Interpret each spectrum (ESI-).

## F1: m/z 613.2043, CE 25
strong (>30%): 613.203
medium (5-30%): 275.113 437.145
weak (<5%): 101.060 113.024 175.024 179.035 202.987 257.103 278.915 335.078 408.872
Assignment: Unknown.

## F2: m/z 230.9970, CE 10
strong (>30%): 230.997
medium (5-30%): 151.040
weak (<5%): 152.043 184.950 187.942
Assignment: C8H7O6S-; most likely C8H8O6S as [M-H]-. No structure assigned.
Peak formulas, by exact mass: m/z 230.997 C8H7O6S- precursor | m/z 151.040 C8H7O3-

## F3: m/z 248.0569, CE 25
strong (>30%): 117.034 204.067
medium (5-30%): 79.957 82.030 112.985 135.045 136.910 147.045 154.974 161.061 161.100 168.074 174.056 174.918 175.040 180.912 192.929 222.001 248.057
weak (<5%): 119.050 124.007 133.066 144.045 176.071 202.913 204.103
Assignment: C12H10NO5-; most likely C12H11NO5 as [M-H]-. No structure assigned.
Peak formulas, by exact mass: m/z 248.057 C12H10NO5- precursor | m/z 204.067 C11H10NO3- | m/z 175.040 C10H7O3- | m/z 174.056 C10H8NO2- | m/z 161.061 C10H9O2- | m/z 147.045 C9H7O2- | m/z 135.045 C8H7O2- | m/z 117.034 C8H5O- | m/z 82.030 C4H4NO-

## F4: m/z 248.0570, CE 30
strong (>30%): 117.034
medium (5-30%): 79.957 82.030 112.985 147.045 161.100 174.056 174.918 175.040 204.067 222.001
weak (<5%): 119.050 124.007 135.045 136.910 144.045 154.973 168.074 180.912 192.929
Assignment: C12H10NO5-; most likely C12H11NO5 as [M-H]-. No structure assigned.
Peak formulas, by exact mass: m/z 204.067 C11H10NO3- | m/z 175.040 C10H7O3- | m/z 174.056 C10H8NO2- | m/z 147.045 C9H7O2- | m/z 144.045 C9H6NO- | m/z 117.034 C8H5O- | m/z 82.030 C4H4NO-

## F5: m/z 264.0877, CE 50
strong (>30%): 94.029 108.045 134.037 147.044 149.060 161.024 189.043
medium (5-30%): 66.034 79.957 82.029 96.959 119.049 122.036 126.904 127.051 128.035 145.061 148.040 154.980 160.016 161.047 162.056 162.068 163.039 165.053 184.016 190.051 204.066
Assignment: Tentative composition C13H14NO5-.
Peak formulas, by exact mass: m/z 204.066 C11H10NO3- | m/z 190.051 C10H8NO3- | m/z 189.043 C10H7NO3-• | m/z 163.039 C9H7O3- | m/z 162.068 C10H10O2-• | m/z 162.056 C9H8NO2- | m/z 161.047 C9H7NO2-• | m/z 161.024 C9H5O3- | m/z 149.060 C9H9O2- | m/z 148.040 C8H6NO2- | m/z 147.044 C9H7O2- | m/z 134.037 C8H6O2-• | m/z 128.035 C5H6NO3- | m/z 122.036 C7H6O2-• | m/z 119.049 C8H7O- | m/z 108.045 C6H6NO- | m/z 94.029 C5H4NO- | m/z 82.029 C4H4NO- | m/z 66.034 C4H4N-

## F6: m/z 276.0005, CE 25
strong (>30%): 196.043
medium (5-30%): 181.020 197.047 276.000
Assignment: C9H10NO5S2-; most likely C9H11NO5S2 as [M-H]-. No structure assigned.
Peak formulas, by exact mass: m/z 276.000 C9H10NO5S2- precursor | m/z 196.043 C9H10NO2S-
Possible structures for C9H11NO5S2 [M-H]- (probability): 3-(methylthio)acetaminophen sulfate, CSc1cc(NC(C)=O)ccc1OS(=O)(=O)O (18%) | not listed (82%)

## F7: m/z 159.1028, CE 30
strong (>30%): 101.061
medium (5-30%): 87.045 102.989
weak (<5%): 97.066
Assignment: C8H15O3-; most likely C8H16O3 as [M-H]-. No structure assigned.
Peak formulas, by exact mass: m/z 101.061 C5H9O2- | m/z 87.045 C4H7O2-
Possible structures for C8H16O3 [M-H]- (probability): 3-Hydroxyvalproic acid, CCCC(C(=O)O)C(O)CC (27%) | 1-hydroxypropyl pentanoate, CCCCC(=O)OC(O)CC (4%) | not listed (69%)

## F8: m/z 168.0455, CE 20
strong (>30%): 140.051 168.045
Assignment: C11H6NO-; most likely C11H7NO as [M-H]-. No structure assigned.
Peak formulas, by exact mass: m/z 168.045 C11H6NO- precursor | m/z 140.051 C10H6N-

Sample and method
Study organism: Homo sapiens
Project: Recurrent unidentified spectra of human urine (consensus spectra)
